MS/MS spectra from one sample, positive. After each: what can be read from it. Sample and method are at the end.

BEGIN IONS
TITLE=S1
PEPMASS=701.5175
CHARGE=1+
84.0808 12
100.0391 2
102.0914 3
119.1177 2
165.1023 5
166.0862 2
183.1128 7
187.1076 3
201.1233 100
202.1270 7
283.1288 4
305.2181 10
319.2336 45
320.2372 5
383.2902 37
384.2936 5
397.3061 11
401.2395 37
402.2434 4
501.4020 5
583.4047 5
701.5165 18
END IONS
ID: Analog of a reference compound (CCCCCCCCCCCCCC(=O)N(O)CCCCCNC(=O)CCC(=O)N(O)CCCCCNC(=O)CCC(=O)N(O)CCCCCN); mass difference -28.0313, -C2H4. (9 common, 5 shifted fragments) Formula C35H68N6O8, [M+H]+. Suggests C2H4 fewer (chain two carbons shorter). The scaffold is a hypothesis. It comes off at 11.4 min.
Fragment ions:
- 165.1023 = C9H13N2O+
- 183.1128 = C9H15N2O2+
- 201.1233 = C9H17N2O3+
- 401.2395 = C18H33N4O6+
- 583.4047 = C30H55N4O7+
- 701.5165 = C35H69N6O8+ precursor

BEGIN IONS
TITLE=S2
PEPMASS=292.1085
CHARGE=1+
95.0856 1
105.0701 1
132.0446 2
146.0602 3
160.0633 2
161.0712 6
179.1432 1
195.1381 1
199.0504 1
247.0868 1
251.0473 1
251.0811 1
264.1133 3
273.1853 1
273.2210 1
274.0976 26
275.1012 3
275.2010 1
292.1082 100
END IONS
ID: Likely formula C17H13N3O2 ([M+H]+, ion C17H14N3O2+). It comes off at 10.8 min.
Ranked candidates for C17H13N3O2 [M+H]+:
- 0.16 O=C1Nc2ccccc2C1Cc1nc2ccccc2c(=O)[nH]1 (in silico)
- 0.05 O=c1c2ccccc2nc2n1C1Nc3ccccc3C1(O)C2
- 0.79 not listed
Fragment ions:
- 132.0446 = C8H6NO+
- 146.0602 = C9H8NO+
- 161.0712 = C9H9N2O+
- 264.1133 = C16H14N3O+ loss of CO
- 274.0976 = C17H12N3O+ loss of H2O
- 292.1082 = C17H14N3O2+ precursor

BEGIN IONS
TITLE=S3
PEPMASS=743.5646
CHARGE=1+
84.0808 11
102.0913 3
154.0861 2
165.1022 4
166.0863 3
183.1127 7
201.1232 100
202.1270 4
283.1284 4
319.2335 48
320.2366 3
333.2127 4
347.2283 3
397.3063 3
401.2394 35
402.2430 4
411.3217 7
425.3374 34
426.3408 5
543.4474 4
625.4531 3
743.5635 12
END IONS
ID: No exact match. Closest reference: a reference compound, CCCCCCCCCCCCCC(=O)N(O)CCCCCNC(=O)CCC(=O)N(O)CCCCCNC(=O)CCC(=O)N(O)CCCCCN ([M+H]+ 729.5484), shifted by +14.0157 (+CH2). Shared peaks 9, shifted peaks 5. Ion C38H75N6O8+, neutral C38H74N6O8. Probably one more CH2 (methylated form or homolog); the site is not known. The scaffold is a hypothesis. It comes off at 12.2 min.
Fragment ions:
- 165.1022 = C9H13N2O+
- 183.1127 = C9H15N2O2+
- 201.1232 = C9H17N2O3+
- 283.1284 = C13H19N2O5+
- 401.2394 = C18H33N4O6+
- 411.3217 = C23H43N2O4+
- 425.3374 = C24H45N2O4+
- 625.4531 = C33H61N4O7+
- 743.5635 = C38H75N6O8+ precursor

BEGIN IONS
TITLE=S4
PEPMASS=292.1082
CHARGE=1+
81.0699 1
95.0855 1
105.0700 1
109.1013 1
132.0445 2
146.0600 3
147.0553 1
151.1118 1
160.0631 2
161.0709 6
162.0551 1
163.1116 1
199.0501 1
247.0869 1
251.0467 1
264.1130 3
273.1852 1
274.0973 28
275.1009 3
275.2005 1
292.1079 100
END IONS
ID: Likely formula C17H13N3O2 ([M+H]+, ion C17H14N3O2+). Class: Diazanaphthalenes. It comes off at 11.2 min.
Ranked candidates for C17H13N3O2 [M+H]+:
- 0.16 O=C1Nc2ccccc2C1Cc1nc2ccccc2c(=O)[nH]1 (in silico)
- 0.05 O=c1c2ccccc2nc2n1C1Nc3ccccc3C1(O)C2
- 0.79 not listed
Fragment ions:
- 132.0445 = C8H6NO+
- 146.0600 = C9H8NO+
- 161.0709 = C9H9N2O+
- 199.0501 = C11H7N2O2+ loss of C6H7N
- 264.1130 = C16H14N3O+ loss of CO
- 274.0973 = C17H12N3O+ loss of H2O
- 292.1079 = C17H14N3O2+ precursor

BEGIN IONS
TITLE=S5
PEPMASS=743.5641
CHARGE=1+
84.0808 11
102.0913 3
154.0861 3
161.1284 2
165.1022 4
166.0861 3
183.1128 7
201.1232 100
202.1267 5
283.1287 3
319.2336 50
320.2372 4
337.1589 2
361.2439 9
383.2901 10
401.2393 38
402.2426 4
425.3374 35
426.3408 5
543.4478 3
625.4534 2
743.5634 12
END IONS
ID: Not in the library, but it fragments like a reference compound (CCCCCCCCCCCCCC(=O)N(O)CCCCCNC(=O)CCC(=O)N(O)CCCCCNC(=O)CCC(=O)N(O)CCCCCN) offset by +14.0157 = +CH2. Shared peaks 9, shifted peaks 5. That gives C38H74N6O8 ([M+H]+). Suggests one more CH2 (methylated form or homolog). The formula is firmer than the structure. It comes off at 11.1 min.
Fragment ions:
- 165.1022 = C9H13N2O+
- 183.1128 = C9H15N2O2+
- 201.1232 = C9H17N2O3+
- 401.2393 = C18H33N4O6+
- 425.3374 = C24H45N2O4+
- 625.4534 = C33H61N4O7+
- 743.5634 = C38H75N6O8+ precursor

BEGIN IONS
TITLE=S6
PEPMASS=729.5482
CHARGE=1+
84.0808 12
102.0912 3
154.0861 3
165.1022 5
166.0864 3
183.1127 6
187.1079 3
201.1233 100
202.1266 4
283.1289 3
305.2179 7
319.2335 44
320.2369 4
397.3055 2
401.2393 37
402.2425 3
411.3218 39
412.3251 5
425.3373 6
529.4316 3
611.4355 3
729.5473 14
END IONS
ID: [M+H]+ of C37H72N6O8; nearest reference CCCCCCCCCCCCCC(=O)N(O)CCCCCNC(=O)CCC(=O)N(O)CCCCCNC(=O)CCC(=O)N(O)CCCCCN, or a close isomer. The spectrum does not place double bonds or branches. It comes off at 12.1 min.
Fragment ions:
- 165.1022 = C9H13N2O+
- 183.1127 = C9H15N2O2+
- 201.1233 = C9H17N2O3+
- 401.2393 = C18H33N4O6+
- 411.3218 = C23H43N2O4+
- 611.4355 = C32H59N4O7+
- 729.5473 = C37H73N6O8+ precursor

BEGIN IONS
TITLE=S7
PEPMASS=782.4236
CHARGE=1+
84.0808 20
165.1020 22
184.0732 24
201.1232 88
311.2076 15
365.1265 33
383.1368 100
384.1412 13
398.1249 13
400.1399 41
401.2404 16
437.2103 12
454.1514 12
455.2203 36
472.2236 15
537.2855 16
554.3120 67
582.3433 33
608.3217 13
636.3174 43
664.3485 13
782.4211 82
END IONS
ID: Not annotated. It comes off at 11.4 min.

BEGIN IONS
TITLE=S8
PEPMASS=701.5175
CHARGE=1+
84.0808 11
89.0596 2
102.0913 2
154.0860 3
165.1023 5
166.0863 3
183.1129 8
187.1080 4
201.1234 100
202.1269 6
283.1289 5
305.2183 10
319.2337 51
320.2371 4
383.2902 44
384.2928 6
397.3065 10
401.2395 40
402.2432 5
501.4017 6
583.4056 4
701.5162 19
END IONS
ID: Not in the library, but it fragments like a known compound (CCCCCCCCCCCCCC(=O)N(O)CCCCCNC(=O)CCC(=O)N(O)CCCCCNC(=O)CCC(=O)N(O)CCCCCN) offset by -28.0313 = -C2H4. (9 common, 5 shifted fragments) Ion C35H69N6O8+, neutral C35H68N6O8. Suggests C2H4 fewer (chain two carbons shorter). The scaffold is a hypothesis. It comes off at 11.7 min.
Fragment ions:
- 165.1023 = C9H13N2O+
- 183.1129 = C9H15N2O2+
- 201.1234 = C9H17N2O3+
- 401.2395 = C18H33N4O6+
- 583.4056 = C30H55N4O7+
- 701.5162 = C35H69N6O8+ precursor

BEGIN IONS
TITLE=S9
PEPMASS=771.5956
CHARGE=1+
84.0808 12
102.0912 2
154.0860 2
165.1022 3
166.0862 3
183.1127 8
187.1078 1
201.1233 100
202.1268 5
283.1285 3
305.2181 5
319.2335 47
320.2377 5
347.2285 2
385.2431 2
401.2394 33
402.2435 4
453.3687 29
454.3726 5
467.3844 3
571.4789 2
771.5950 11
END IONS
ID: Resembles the [M+H]+ spectrum of a known compound (CCCCCCCCCCCCCC(=O)N(O)CCCCCNC(=O)CCC(=O)N(O)CCCCCNC(=O)CCC(=O)N(O)CCCCCN, m/z 729.5484); the precursor differs by +C3H6. (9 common, 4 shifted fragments) That gives C40H78N6O8 ([M+H]+). Probably C3H6 more (longer chain); the site is not known. The formula is firmer than the structure. It comes off at 11.2 min.
Fragment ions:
- 165.1022 = C9H13N2O+
- 183.1127 = C9H15N2O2+
- 201.1233 = C9H17N2O3+
- 283.1285 = C13H19N2O5+
- 401.2394 = C18H33N4O6+
- 453.3687 = C26H49N2O4+
- 771.5950 = C40H79N6O8+ precursor

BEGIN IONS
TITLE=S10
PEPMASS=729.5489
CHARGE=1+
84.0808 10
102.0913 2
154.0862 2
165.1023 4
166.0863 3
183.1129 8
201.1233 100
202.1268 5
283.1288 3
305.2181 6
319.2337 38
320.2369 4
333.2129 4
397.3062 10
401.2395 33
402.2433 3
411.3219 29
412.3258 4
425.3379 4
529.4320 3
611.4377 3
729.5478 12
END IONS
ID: C37H72N6O8, [M+H]+: CCCCCCCCCCCCCC(=O)N(O)CCCCCNC(=O)CCC(=O)N(O)CCCCCNC(=O)CCC(=O)N(O)CCCCCN or an isomer (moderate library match). Branching and double-bond position are not determined by this spectrum. It comes off at 11.7 min.
Fragment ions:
- 165.1023 = C9H13N2O+
- 183.1129 = C9H15N2O2+
- 201.1233 = C9H17N2O3+
- 401.2395 = C18H33N4O6+
- 411.3219 = C23H43N2O4+
- 611.4377 = C32H59N4O7+
- 729.5478 = C37H73N6O8+ precursor

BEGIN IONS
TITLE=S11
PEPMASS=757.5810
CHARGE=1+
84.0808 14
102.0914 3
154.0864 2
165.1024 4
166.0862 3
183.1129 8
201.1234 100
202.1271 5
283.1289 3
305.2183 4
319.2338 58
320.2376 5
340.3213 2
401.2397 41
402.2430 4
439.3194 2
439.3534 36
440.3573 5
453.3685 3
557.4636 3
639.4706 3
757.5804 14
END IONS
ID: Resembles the [M+H]+ spectrum of a known compound (CCCCCCCCCCCCCC(=O)N(O)CCCCCNC(=O)CCC(=O)N(O)CCCCCNC(=O)CCC(=O)N(O)CCCCCN, m/z 729.5484); the precursor differs by +C2H4. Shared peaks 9, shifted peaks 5. Formula C39H76N6O8, [M+H]+. Suggests C2H4 more (chain two carbons longer, or two methyls). The formula is firmer than the structure. It comes off at 10.9 min.
Fragment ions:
- 165.1024 = C9H13N2O+
- 183.1129 = C9H15N2O2+
- 201.1234 = C9H17N2O3+
- 340.3213 = C21H42NO2+
- 401.2397 = C18H33N4O6+
- 439.3534 = C25H47N2O4+
- 639.4706 = C34H63N4O7+
- 757.5804 = C39H77N6O8+ precursor

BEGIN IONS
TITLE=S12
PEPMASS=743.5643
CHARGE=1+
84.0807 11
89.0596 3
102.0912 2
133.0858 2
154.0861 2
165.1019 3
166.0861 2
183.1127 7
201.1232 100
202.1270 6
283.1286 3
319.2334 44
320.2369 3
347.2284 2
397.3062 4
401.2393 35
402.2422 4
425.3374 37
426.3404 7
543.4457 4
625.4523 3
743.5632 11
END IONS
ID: Level 3: related to the [M+H]+ ion of a known compound, CCCCCCCCCCCCCC(=O)N(O)CCCCCNC(=O)CCC(=O)N(O)CCCCCNC(=O)CCC(=O)N(O)CCCCCN, with +CH2 (+14.0157 Da). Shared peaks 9, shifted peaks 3. Formula C38H74N6O8, [M+H]+. Suggests one more CH2 (methylated form or homolog). The scaffold is a hypothesis. It comes off at 12.5 min.
Fragment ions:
- 165.1019 = C9H13N2O+
- 183.1127 = C9H15N2O2+
- 201.1232 = C9H17N2O3+
- 401.2393 = C18H33N4O6+
- 425.3374 = C24H45N2O4+
- 625.4523 = C33H61N4O7+
- 743.5632 = C38H75N6O8+ precursor

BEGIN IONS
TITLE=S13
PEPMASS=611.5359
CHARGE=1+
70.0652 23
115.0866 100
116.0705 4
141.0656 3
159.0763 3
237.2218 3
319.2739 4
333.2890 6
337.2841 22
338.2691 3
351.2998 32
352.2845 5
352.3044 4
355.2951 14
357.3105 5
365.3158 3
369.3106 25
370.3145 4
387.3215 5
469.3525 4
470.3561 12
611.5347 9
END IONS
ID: Likely formula C36H70N2O5 ([M+H]+, ion C36H71N2O5+). It comes off at 14.4 min.
Ranked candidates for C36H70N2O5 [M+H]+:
- 0.08 CCCCCCCCCCCCCC(CC(=O)NC(CCCN)C(=O)O)OC(=O)CCCCCCCCCCCC(C)C (in silico)
- 0.03 CCCCCCCCCCCCCCC(=O)OC(CCCCCCCCCCCCC)CC(=O)NC(CCCN)C(=O)O (in silico)
- 0.03 CC(C)CCCCCCCCCCCC(=O)OC(CCCCCCCCCCC(C)C)CC(=O)NC(CCCN)C(=O)O (in silico)
- 0.86 not listed
Fragment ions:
- 70.0652 = C4H8N+
- 115.0866 = C5H11N2O+
- 319.2739 = C20H35N2O+
- 333.2890 = C21H37N2O+
- 337.2841 = C20H37N2O2+
- 351.2998 = C21H39N2O2+
- 352.2845 = C21H38NO3+
- 355.2951 = C20H39N2O3+
- 357.3105 = C20H41N2O3+
- 369.3106 = C21H41N2O3+
- 387.3215 = C21H43N2O4+
- 611.5347 = C36H71N2O5+ precursor

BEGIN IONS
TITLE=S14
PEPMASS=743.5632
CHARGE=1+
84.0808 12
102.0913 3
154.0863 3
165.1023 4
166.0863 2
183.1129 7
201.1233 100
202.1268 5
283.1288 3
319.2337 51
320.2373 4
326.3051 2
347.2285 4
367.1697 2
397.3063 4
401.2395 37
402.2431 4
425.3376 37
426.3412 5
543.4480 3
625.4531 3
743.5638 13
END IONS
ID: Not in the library, but it fragments like a known compound (CCCCCCCCCCCCCC(=O)N(O)CCCCCNC(=O)CCC(=O)N(O)CCCCCNC(=O)CCC(=O)N(O)CCCCCN) offset by +14.0157 = +CH2. 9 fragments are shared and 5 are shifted. Formula C38H74N6O8, [M+H]+. Likely change: one more CH2 (methylated form or homolog). The scaffold is a hypothesis. It comes off at 11.9 min.
Fragment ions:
- 165.1023 = C9H13N2O+
- 183.1129 = C9H15N2O2+
- 201.1233 = C9H17N2O3+
- 326.3051 = C20H40NO2+
- 401.2395 = C18H33N4O6+
- 425.3376 = C24H45N2O4+
- 625.4531 = C33H61N4O7+
- 743.5638 = C38H75N6O8+ precursor

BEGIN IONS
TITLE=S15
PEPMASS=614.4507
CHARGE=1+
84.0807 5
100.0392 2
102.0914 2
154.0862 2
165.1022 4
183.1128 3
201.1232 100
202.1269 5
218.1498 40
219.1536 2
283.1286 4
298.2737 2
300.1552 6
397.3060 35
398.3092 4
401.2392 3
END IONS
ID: Not annotated. It comes off at 11.5 min.

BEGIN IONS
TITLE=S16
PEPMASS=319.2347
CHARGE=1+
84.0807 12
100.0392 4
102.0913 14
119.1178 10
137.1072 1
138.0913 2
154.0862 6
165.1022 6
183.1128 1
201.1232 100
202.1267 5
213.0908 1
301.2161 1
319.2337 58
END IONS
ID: The ion is C14H31N4O4+. May be an in-source fragment. It comes off at 10.8 min.
Fragment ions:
- 84.0807 = C5H10N+
- 100.0392 = C4H6NO2+
- 102.0913 = C5H12NO+
- 119.1178 = C5H15N2O+
- 154.0862 = C8H12NO2+
- 165.1022 = C9H13N2O+
- 201.1232 = C9H17N2O3+
- 319.2337 = C14H31N4O4+ precursor

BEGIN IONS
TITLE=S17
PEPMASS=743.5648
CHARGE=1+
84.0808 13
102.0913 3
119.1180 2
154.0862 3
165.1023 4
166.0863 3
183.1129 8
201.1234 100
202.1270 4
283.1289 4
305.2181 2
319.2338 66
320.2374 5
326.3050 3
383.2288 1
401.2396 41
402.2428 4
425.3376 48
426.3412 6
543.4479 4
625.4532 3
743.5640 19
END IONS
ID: Level 3: related to the [M+H]+ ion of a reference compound, CCCCCCCCCCCCCC(=O)N(O)CCCCCNC(=O)CCC(=O)N(O)CCCCCNC(=O)CCC(=O)N(O)CCCCCN, with +CH2 (+14.0157 Da). 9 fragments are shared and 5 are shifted. Formula C38H74N6O8, [M+H]+. Probably one more CH2 (methylated form or homolog); the site is not known. Treat the relationship as a lead only. It comes off at 10.8 min.
Fragment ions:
- 165.1023 = C9H13N2O+
- 183.1129 = C9H15N2O2+
- 201.1234 = C9H17N2O3+
- 326.3050 = C20H40NO2+
- 401.2396 = C18H33N4O6+
- 425.3376 = C24H45N2O4+
- 625.4532 = C33H61N4O7+
- 743.5640 = C38H75N6O8+ precursor

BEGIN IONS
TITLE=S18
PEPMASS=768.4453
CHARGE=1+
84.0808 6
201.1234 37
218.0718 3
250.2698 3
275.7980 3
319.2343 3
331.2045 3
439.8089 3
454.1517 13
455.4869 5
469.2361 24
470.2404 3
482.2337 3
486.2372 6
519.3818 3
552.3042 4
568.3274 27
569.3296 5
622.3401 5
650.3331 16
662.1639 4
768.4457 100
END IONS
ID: No annotation. It comes off at 12.5 min.

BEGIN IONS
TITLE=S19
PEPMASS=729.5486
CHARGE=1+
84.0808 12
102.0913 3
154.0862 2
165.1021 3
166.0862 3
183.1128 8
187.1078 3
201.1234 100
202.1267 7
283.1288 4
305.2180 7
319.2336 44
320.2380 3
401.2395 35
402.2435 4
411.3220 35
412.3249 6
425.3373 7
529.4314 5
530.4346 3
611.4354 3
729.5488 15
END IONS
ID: Level 3: C37H72N6O8 | [M+H]+ | CCCCCCCCCCCCCC(=O)N(O)CCCCCNC(=O)CCC(=O)N(O)CCCCCNC(=O)CCC(=O)N(O)CCCCCN or isomer The spectrum does not place double bonds or branches. It comes off at 12.4 min.
Fragment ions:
- 165.1021 = C9H13N2O+
- 183.1128 = C9H15N2O2+
- 201.1234 = C9H17N2O3+
- 401.2395 = C18H33N4O6+
- 411.3220 = C23H43N2O4+
- 611.4354 = C32H59N4O7+
- 729.5488 = C37H73N6O8+ precursor

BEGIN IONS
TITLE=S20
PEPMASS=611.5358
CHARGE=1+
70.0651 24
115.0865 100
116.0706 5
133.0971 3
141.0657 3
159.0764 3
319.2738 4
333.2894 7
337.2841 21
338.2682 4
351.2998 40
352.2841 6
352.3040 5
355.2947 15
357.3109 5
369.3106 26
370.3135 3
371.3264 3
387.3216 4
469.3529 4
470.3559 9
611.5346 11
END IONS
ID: Likely formula C36H70N2O5 ([M+H]+, ion C36H71N2O5+). Class: Carboxylic acids and derivatives. It comes off at 14.1 min.
Ranked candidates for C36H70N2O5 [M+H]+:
- 0.08 CCCCCCCCCCCCCC(CC(=O)NC(CCCN)C(=O)O)OC(=O)CCCCCCCCCCCC(C)C (in silico)
- 0.03 CCCCCCCCCCCCCCC(=O)OC(CCCCCCCCCCCCC)CC(=O)NC(CCCN)C(=O)O (in silico)
- 0.03 CC(C)CCCCCCCCCCCC(=O)OC(CCCCCCCCCCC(C)C)CC(=O)NC(CCCN)C(=O)O (in silico)
- 0.86 not listed
Fragment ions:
- 70.0651 = C4H8N+
- 115.0865 = C5H11N2O+
- 116.0706 = C5H10NO2+
- 333.2894 = C21H37N2O+
- 337.2841 = C20H37N2O2+
- 338.2682 = C20H36NO3+
- 351.2998 = C21H39N2O2+
- 352.2841 = C21H38NO3+
- 355.2947 = C20H39N2O3+
- 357.3109 = C20H41N2O3+
- 369.3106 = C21H41N2O3+
- 387.3216 = C21H43N2O4+
- 611.5346 = C36H71N2O5+ precursor

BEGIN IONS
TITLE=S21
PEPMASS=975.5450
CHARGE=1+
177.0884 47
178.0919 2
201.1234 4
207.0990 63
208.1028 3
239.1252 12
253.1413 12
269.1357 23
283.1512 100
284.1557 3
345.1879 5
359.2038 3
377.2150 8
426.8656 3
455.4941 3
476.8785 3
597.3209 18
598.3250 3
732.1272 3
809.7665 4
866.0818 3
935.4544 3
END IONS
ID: Not annotated. It comes off at 12.6 min.

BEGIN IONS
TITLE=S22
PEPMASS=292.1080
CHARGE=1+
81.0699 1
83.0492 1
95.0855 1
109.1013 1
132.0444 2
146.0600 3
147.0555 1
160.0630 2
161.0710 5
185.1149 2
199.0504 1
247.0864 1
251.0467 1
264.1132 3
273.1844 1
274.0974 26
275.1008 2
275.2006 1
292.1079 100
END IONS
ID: Likely formula C17H13N3O2 ([M+H]+, ion C17H14N3O2+). It comes off at 11.9 min.
Ranked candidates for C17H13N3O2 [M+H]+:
- 0.16 O=C1Nc2ccccc2C1Cc1nc2ccccc2c(=O)[nH]1 (in silico)
- 0.05 O=c1c2ccccc2nc2n1C1Nc3ccccc3C1(O)C2
- 0.79 not listed
Fragment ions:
- 132.0444 = C8H6NO+
- 146.0600 = C9H8NO+
- 161.0710 = C9H9N2O+
- 264.1132 = C16H14N3O+ loss of CO
- 274.0974 = C17H12N3O+ loss of H2O
- 292.1079 = C17H14N3O2+ precursor

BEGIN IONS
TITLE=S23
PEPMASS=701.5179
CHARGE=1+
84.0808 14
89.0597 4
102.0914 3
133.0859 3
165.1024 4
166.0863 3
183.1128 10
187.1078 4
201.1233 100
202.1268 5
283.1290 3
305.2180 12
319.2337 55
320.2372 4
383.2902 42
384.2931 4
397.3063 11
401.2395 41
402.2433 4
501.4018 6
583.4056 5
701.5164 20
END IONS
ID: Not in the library, but it fragments like a known compound (CCCCCCCCCCCCCC(=O)N(O)CCCCCNC(=O)CCC(=O)N(O)CCCCCNC(=O)CCC(=O)N(O)CCCCCN) offset by -28.0313 = -C2H4. (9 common, 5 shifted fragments) Ion C35H69N6O8+, neutral C35H68N6O8. Probably C2H4 fewer (chain two carbons shorter); the site is not known. The scaffold is a hypothesis. It comes off at 11.0 min.
Fragment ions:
- 165.1024 = C9H13N2O+
- 183.1128 = C9H15N2O2+
- 201.1233 = C9H17N2O3+
- 401.2395 = C18H33N4O6+
- 583.4056 = C30H55N4O7+
- 701.5164 = C35H69N6O8+ precursor

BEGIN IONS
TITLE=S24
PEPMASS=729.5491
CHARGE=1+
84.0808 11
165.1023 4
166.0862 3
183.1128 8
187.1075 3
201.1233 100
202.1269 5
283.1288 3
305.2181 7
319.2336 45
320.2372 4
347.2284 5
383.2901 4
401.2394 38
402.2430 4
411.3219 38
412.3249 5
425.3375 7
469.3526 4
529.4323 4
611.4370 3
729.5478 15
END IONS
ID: Level 3: C37H72N6O8 | [M+H]+ | CCCCCCCCCCCCCC(=O)N(O)CCCCCNC(=O)CCC(=O)N(O)CCCCCNC(=O)CCC(=O)N(O)CCCCCN or isomer The spectrum does not place double bonds or branches. It comes off at 11.0 min.
Fragment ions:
- 165.1023 = C9H13N2O+
- 183.1128 = C9H15N2O2+
- 201.1233 = C9H17N2O3+
- 401.2394 = C18H33N4O6+
- 411.3219 = C23H43N2O4+
- 611.4370 = C32H59N4O7+
- 729.5478 = C37H73N6O8+ precursor

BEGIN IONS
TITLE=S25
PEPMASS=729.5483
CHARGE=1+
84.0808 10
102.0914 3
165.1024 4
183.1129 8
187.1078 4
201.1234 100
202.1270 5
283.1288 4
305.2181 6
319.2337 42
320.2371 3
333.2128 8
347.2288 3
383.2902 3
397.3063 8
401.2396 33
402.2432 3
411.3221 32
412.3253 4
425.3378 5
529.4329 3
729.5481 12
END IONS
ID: C37H72N6O8, [M+H]+: CCCCCCCCCCCCCC(=O)N(O)CCCCCNC(=O)CCC(=O)N(O)CCCCCNC(=O)CCC(=O)N(O)CCCCCN or an isomer (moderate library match). Branching and double-bond position are not determined by this spectrum. It comes off at 11.4 min.
Fragment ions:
- 165.1024 = C9H13N2O+
- 183.1129 = C9H15N2O2+
- 201.1234 = C9H17N2O3+
- 401.2396 = C18H33N4O6+
- 411.3221 = C23H43N2O4+
- 729.5481 = C37H73N6O8+ precursor

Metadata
Sample origin: Micromonospora chokoriensis
MS platform: Q Exactive
Method: Q Exactive
Extract: Bligh and Dyer extraction, lower layer, methanol reconstituted
Medium: A1 agar
Data set: Micromonospora DesFerrioxamines
